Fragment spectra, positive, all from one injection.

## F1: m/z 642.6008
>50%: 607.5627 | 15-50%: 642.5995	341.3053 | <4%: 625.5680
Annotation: Level 3: DG 18:0_18:0 | C39H76O5 | [M+NH4]+. Retention 8.9 min.
Peak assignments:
  642.5995 = C39H80NO5+ (precursor)
  607.5627 = C39H75O4+
  341.3053 = C21H41O3+

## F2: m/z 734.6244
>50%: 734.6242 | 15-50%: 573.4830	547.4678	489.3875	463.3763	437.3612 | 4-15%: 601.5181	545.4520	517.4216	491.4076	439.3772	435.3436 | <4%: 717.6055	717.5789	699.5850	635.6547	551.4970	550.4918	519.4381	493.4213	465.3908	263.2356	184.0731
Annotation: Lipid: TG 42:3 (C45H80O6, [M+NH4]+). Retention 9.0 min.
Peak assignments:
  734.6242 = C45H84NO6+ (precursor)
  717.6055 = C45H81O6+
  601.5181 = C39H69O4+
  519.4381 = C33H59O4+
  491.4076 = C31H55O4+
  463.3763 = C29H51O4+
  439.3772 = C27H51O4+
  437.3612 = C27H49O4+
  263.2356 = C18H31O+

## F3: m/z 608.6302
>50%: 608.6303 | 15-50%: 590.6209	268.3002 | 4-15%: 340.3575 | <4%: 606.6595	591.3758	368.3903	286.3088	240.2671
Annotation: Level 3: related to Cer 40:0;O2, with -O (-15.9949 Da). Likely C40H81NO2, observed as [M+H]+. Probably one oxygen fewer (a deoxy form); the site is not known. The formula is firmer than the structure. Retention 9.0 min.
Peak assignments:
  608.6303 = C40H82NO2+ (precursor)
  590.6209 = C40H80NO+
  368.3903 = C24H50NO+
  340.3575 = C22H46NO+
  286.3088 = C18H40NO+
  268.3002 = C18H38N+

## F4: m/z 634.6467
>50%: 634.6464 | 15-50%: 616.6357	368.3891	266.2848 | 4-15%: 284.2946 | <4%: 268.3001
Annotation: Ion formula C42H84NO2+; adduct and structure open. Retention 9.1 min.
Peak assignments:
  634.6464 = C42H84NO2+ (precursor)
  616.6357 = C42H82NO+
  368.3891 = C24H50NO+
  284.2946 = C18H38NO+
  266.2848 = C18H36N+

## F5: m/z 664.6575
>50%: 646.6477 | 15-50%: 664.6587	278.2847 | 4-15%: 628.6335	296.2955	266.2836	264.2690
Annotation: Likely formula C43H85NO3 ([M+H]+, ion C43H86NO3+). Likely class: Sphingolipids. Retention 9.1 min.
Peak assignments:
  664.6587 = C43H86NO3+ (precursor)
  646.6477 = C43H84NO2+
  296.2955 = C19H38NO+
  278.2847 = C19H36N+
  266.2836 = C18H36N+
  264.2690 = C18H34N+

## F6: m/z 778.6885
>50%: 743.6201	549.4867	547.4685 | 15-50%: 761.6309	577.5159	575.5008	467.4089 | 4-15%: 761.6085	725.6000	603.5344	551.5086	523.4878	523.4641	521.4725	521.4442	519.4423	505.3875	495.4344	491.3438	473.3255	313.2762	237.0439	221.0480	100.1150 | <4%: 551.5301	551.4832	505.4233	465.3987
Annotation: Level 3: TG 45:2 | C48H88O6 | [M+NH4]+. Retention 9.1 min.
Peak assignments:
  603.5344 = C39H71O4+
  577.5159 = C37H69O4+
  575.5008 = C37H67O4+
  551.5086 = C35H67O4+
  549.4867 = C35H65O4+
  519.4423 = C33H59O4+
  467.4089 = C29H55O4+
  313.2762 = C19H37O3+

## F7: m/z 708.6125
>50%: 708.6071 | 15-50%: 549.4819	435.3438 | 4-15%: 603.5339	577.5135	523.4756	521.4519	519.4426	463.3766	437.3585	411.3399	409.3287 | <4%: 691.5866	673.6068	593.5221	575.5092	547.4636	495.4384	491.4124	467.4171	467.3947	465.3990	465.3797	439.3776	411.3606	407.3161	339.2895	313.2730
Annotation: triacylglycerol; TG 40:2; C43H78O6; [M+NH4]+. Retention 9.1 min.
Peak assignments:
  708.6071 = C43H82NO6+ (precursor)
  691.5866 = C43H79O6+
  603.5339 = C39H71O4+
  523.4756 = C33H63O4+
  519.4426 = C33H59O4+
  495.4384 = C31H59O4+
  491.4124 = C31H55O4+
  463.3766 = C29H51O4+
  439.3776 = C27H51O4+
  407.3161 = C25H43O4+
  339.2895 = C21H39O3+
  313.2730 = C19H37O3+

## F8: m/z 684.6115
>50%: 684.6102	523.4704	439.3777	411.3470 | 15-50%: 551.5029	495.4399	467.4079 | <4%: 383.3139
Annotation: [M+NH4]+ of TG 38:0, C41H78O6 (rule-based lipid annotation). Retention 9.2 min.
Peak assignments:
  684.6102 = C41H82NO6+ (precursor)
  551.5029 = C35H67O4+
  523.4704 = C33H63O4+
  495.4399 = C31H59O4+
  467.4079 = C29H55O4+
  439.3777 = C27H51O4+
  411.3470 = C25H47O4+

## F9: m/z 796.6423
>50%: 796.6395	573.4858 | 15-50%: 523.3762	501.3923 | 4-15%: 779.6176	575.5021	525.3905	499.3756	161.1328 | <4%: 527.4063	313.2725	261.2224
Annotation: Tentative composition C50H86NO6+. Retention 9.2 min.
Peak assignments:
  796.6395 = C50H86NO6+ (precursor)
  779.6176 = C50H83O6+
  575.5021 = C37H67O4+
  573.4858 = C37H65O4+
  523.3762 = C34H51O4+
  501.3923 = C32H53O4+
  499.3756 = C32H51O4+
  313.2725 = C19H37O3+
  261.2224 = C18H29O+
  161.1328 = C12H17+

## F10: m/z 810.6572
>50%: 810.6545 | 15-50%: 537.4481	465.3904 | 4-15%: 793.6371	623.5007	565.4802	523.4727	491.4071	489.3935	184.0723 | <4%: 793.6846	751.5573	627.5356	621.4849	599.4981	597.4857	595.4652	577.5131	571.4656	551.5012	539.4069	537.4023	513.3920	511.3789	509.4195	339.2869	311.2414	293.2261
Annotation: [M+NH4]+ of TG 48:7, C51H84O6 (rule-based lipid annotation). Retention 9.2 min.
Peak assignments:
  810.6545 = C51H88NO6+ (precursor)
  793.6371 = C51H85O6+
  627.5356 = C41H71O4+
  623.5007 = C41H67O4+
  621.4849 = C41H65O4+
  597.4857 = C39H65O4+
  565.4802 = C35H65O5+
  551.5012 = C35H67O4+
  539.4069 = C35H55O4+
  523.4727 = C33H63O4+
  513.3920 = C33H53O4+
  511.3789 = C33H51O4+
  509.4195 = C31H57O5+
  491.4071 = C31H55O4+
  489.3935 = C31H53O4+

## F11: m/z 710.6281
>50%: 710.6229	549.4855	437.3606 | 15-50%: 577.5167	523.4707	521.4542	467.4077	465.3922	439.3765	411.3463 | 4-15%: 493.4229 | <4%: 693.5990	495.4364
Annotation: [M+NH4]+ of TG 40:1, C43H80O6 (rule-based lipid annotation). Retention 9.2 min.
Peak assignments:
  710.6229 = C43H84NO6+ (precursor)
  577.5167 = C37H69O4+
  549.4855 = C35H65O4+
  523.4707 = C33H63O4+
  521.4542 = C33H61O4+
  493.4229 = C31H57O4+
  467.4077 = C29H55O4+
  465.3922 = C29H53O4+
  439.3765 = C27H51O4+
  437.3606 = C27H49O4+
  411.3463 = C25H47O4+

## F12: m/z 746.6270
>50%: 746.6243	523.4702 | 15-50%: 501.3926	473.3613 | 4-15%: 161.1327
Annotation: Likely formula C46H80O6 ([M+NH4]+, ion C46H84NO6+). Likely class: Glycerolipids. Retention 9.3 min.
Peak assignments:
  746.6243 = C46H84NO6+ (precursor)
  523.4702 = C33H63O4+
  501.3926 = C32H53O4+
  473.3613 = C30H49O4+
  161.1327 = C12H17+
Possible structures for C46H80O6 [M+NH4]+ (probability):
  CCCCCCCCCCCCCCCC(=O)OCC(COC(=O)CCCCCCCCCCCCC)OC(=O)C(C)c1ccc(CC(C)C)cc1 (in silico) (0.15)
  CCCCCCCCCCCCCCCC(=O)OCC(COC(=O)C(C)c1ccc(CC(C)C)cc1)OC(=O)CCCCCCCCCCCCC (in silico) (0.04)
  none of these (0.81)

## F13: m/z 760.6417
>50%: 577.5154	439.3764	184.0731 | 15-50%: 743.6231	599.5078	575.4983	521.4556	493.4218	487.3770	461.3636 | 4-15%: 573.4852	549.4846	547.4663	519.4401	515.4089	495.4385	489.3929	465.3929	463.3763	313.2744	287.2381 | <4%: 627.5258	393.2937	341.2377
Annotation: Level 3: TG 44:4 | C47H82O6 | [M+NH4]+. Retention 9.3 min.
Peak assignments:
  743.6231 = C47H83O6+
  599.5078 = C39H67O4+
  573.4852 = C37H65O4+
  549.4846 = C35H65O4+
  521.4556 = C33H61O4+
  519.4401 = C33H59O4+
  515.4089 = C33H55O4+
  495.4385 = C31H59O4+
  489.3929 = C31H53O4+
  487.3770 = C31H51O4+
  465.3929 = C29H53O4+
  463.3763 = C29H51O4+
  461.3636 = C29H49O4+
  439.3764 = C27H51O4+
  313.2744 = C19H37O3+
  287.2381 = C20H31O+

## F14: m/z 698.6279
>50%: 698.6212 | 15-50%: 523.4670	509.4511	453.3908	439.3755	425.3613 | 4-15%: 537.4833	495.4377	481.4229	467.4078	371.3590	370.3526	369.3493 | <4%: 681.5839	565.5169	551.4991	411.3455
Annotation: [M+NH4]+ of TG 39:0, C42H80O6 (rule-based lipid annotation). Sum composition; the individual chains are not resolved. Retention 9.3 min.
Peak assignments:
  565.5169 = C36H69O4+
  481.4229 = C30H57O4+
  467.4078 = C29H55O4+
  439.3755 = C27H51O4+
  425.3613 = C26H49O4+
  411.3455 = C25H47O4+

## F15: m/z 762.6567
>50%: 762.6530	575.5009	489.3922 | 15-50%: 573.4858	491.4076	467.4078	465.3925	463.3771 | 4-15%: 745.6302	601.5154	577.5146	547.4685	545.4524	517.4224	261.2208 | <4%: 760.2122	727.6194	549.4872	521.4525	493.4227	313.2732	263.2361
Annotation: [M+NH4]+ of TG 44:3, C47H84O6 (rule-based lipid annotation). Retention 9.4 min.
Peak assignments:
  745.6302 = C47H85O6+
  727.6194 = C47H83O5+
  575.5009 = C37H67O4+
  573.4858 = C37H65O4+
  517.4224 = C33H57O4+
  493.4227 = C31H57O4+
  491.4076 = C31H55O4+
  489.3922 = C31H53O4+
  467.4078 = C29H55O4+
  465.3925 = C29H53O4+
  463.3771 = C29H51O4+
  261.2208 = C18H29O+

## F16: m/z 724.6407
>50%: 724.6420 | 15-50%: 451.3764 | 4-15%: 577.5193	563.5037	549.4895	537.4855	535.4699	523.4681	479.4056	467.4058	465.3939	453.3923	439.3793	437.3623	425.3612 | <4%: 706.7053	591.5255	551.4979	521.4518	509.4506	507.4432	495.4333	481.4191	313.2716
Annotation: Level 3: TG 41:1 | C44H82O6 | [M+NH4]+. Retention 9.4 min.
Peak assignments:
  724.6420 = C44H86NO6+ (precursor)
  577.5193 = C37H69O4+
  563.5037 = C36H67O4+
  549.4895 = C35H65O4+
  537.4855 = C34H65O4+
  535.4699 = C34H63O4+
  507.4432 = C32H59O4+
  465.3939 = C29H53O4+
  453.3923 = C28H53O4+
  451.3764 = C28H51O4+
  439.3793 = C27H51O4+
  437.3623 = C27H49O4+
  425.3612 = C26H49O4+

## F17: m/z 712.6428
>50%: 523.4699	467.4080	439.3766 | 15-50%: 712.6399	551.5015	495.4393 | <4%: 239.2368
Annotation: triacylglycerol; TG 40:0; C43H82O6; [M+NH4]+. Only the total of carbons and double bonds is known. Retention 9.5 min.
Peak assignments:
  712.6399 = C43H86NO6+ (precursor)
  551.5015 = C35H67O4+
  523.4699 = C33H63O4+
  495.4393 = C31H59O4+
  467.4080 = C29H55O4+
  439.3766 = C27H51O4+

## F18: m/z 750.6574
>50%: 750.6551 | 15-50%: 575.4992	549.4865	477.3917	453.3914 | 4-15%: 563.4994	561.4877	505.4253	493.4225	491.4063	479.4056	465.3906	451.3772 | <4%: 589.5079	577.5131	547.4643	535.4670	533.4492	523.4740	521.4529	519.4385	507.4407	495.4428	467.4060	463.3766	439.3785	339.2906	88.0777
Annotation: [M+NH4]+ of TG 43:2, C46H84O6 (rule-based lipid annotation). Retention 9.5 min.
Peak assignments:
  750.6551 = C46H88NO6+ (precursor)
  561.4877 = C36H65O4+
  549.4865 = C35H65O4+
  523.4740 = C33H63O4+
  507.4407 = C32H59O4+
  505.4253 = C32H57O4+
  493.4225 = C31H57O4+
  477.3917 = C30H53O4+
  463.3766 = C29H51O4+
  453.3914 = C28H53O4+
  451.3772 = C28H51O4+
  439.3785 = C27H51O4+

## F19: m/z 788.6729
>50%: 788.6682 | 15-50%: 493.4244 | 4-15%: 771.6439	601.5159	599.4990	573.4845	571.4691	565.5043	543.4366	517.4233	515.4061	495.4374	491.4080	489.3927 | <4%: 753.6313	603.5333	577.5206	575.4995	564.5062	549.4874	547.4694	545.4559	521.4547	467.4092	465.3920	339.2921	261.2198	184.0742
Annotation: Formula only (level 4): ion C49H90NO6+; adduct uncertain. Retention 9.5 min.
Peak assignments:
  603.5333 = C39H71O4+
  601.5159 = C39H69O4+
  577.5206 = C37H69O4+
  573.4845 = C37H65O4+
  571.4691 = C37H63O4+
  549.4874 = C35H65O4+
  547.4694 = C35H63O4+
  545.4559 = C35H61O4+
  521.4547 = C33H61O4+
  517.4233 = C33H57O4+
  493.4244 = C31H57O4+
  491.4080 = C31H55O4+
  489.3927 = C31H53O4+
  467.4092 = C29H55O4+
  465.3920 = C29H53O4+
  261.2198 = C18H29O+
  184.0742 = C9H12O4+•

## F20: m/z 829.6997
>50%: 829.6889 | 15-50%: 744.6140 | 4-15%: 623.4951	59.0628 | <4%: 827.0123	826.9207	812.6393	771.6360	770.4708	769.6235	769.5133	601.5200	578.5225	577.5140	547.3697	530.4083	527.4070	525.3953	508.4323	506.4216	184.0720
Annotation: Ion formula C51H93N2O6+; adduct and structure open. Another ion of the same compound would help confirm this. Retention 9.6 min.
Peak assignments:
  744.6140 = C46H82NO6+

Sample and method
Source: Homo sapiens
Treatment: electroconvulsive therapy
Clinical group: treatment-resistant depression
Material: blood plasma
Time: baseline before first ECT
Method: QTOF positive mode
Title: Metabolomics Workbench ST000775 - GNPS - Michigan Biomarkers for Refractory Depression (Bluebird) metabolomics pilot study
